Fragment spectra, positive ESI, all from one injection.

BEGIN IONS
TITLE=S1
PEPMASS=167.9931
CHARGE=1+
84.960 2
90.033 2
92.050 8 C6H6N+ loss of CS2
108.002 7
109.010 26 C6H5S+ loss of CHNS
110.018 9
124.020 26
134.005 7
135.013 100 C7H5NS+•
136.020 35
137.022 4
167.993 74 precursor
END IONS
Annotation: Level 2: 2-Mercaptobenzothiazole | C7H5NS2 | [M+H]+ | S=c1[nH]c2ccccc2s1. Belongs to Benzothiazoles. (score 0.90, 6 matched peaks). Observed at 268 s.

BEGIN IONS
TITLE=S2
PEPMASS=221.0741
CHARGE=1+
109.009 7
117.058 5
124.021 2 C6H6NS+ loss of C5H7NO
135.013 3
136.021 19 C7H6NS+ from *c1nc2ccccc2s1
150.036 38 C8H8NS+ loss of C3H5NO
151.039 3
175.030 4
176.041 5
177.048 79 C9H9N2S+ loss of C2H4O
178.052 12
179.044 3
221.074 100 precursor
END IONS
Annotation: C11H12N2OS, seen as [M+H]+. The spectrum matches 2-(4-Morpholinyl)benzothiazole, c1ccc2sc(N3CCOCC3)nc2c1 (MSI level 2). (Organoheterocyclic compounds / Benzothiazoles). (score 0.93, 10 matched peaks). Observed at 280 s.

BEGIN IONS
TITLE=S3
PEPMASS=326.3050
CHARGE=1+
70.066 2
88.050 2
88.075 61 C4H10NO+
95.086 3 C7H11+
109.103 4
239.235 2
326.305 100 precursor
END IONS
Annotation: The ion is C20H40NO2+. Observed at 536 s.
Structure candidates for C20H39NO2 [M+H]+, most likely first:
- 1-morpholin-4-ylhexadecan-1-one, CCCCCCCCCCCCCCCC(=O)N1CCOCC1, p=0.11
- other, p=0.89

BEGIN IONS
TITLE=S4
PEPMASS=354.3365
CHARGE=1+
70.066 2
85.101 3 C6H13+
88.076 61 C4H10NO+
89.079 3
95.086 3 C7H11+
109.100 2
354.337 100 precursor
END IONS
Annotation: Likely formula C22H43NO2 ([M+H]+, ion C22H44NO2+). Observed at 577 s.
Structure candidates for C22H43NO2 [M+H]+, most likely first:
- 1-morpholin-4-yloctadecan-1-one, CCCCCCCCCCCCCCCCCC(=O)N1CCOCC1, p=0.27
- other, p=0.73

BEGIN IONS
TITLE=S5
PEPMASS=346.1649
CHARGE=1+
95.087 4
109.101 15 C8H13+
123.116 18 C9H15+
136.018 3
137.133 7 C10H17+
166.985 10
167.993 100
168.996 9
169.990 4
200.051 3
208.025 25 C9H6NO5+
209.027 4
234.039 9 C11H8NO5+
346.168 21 precursor
END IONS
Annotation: Precursor ion composition C19H24NO5+; no structure assigned. Observed at 585 s.

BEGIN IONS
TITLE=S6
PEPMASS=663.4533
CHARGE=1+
226.949 4
383.141 9 C22H24O4P+
439.205 31 C26H32O4P+
440.208 15
495.267 100 C30H40O4P+
496.269 40
497.268 5
551.329 72 C34H48O4P+
552.329 29
553.331 5
607.391 44 C38H56O4P+ loss of C4H8
608.397 22 C38H57O4P+•
663.461 17 precursor
END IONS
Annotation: [M+H]+ of Tris(2,4-di-tert-butylphenyl)phosphate (C42H63O4P); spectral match. CC(C)(C)c1ccc(OP(=O)(Oc2ccc(C(C)(C)C)cc2C(C)(C)C)Oc2ccc(C(C)(C)C)cc2C(C)(C)C)c(C(C)(C)C)c1. Belongs to Organic acids and derivatives > Organic phosphoric acids and derivatives. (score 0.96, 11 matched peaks). Observed at 708 s.

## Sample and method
Source given for the study: food metagenome
Instrument: maXis
Extract: ethanol
Material: food and beverage
Method: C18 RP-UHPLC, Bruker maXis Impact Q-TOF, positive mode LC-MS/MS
Study: Global Foodomics dataset 3500
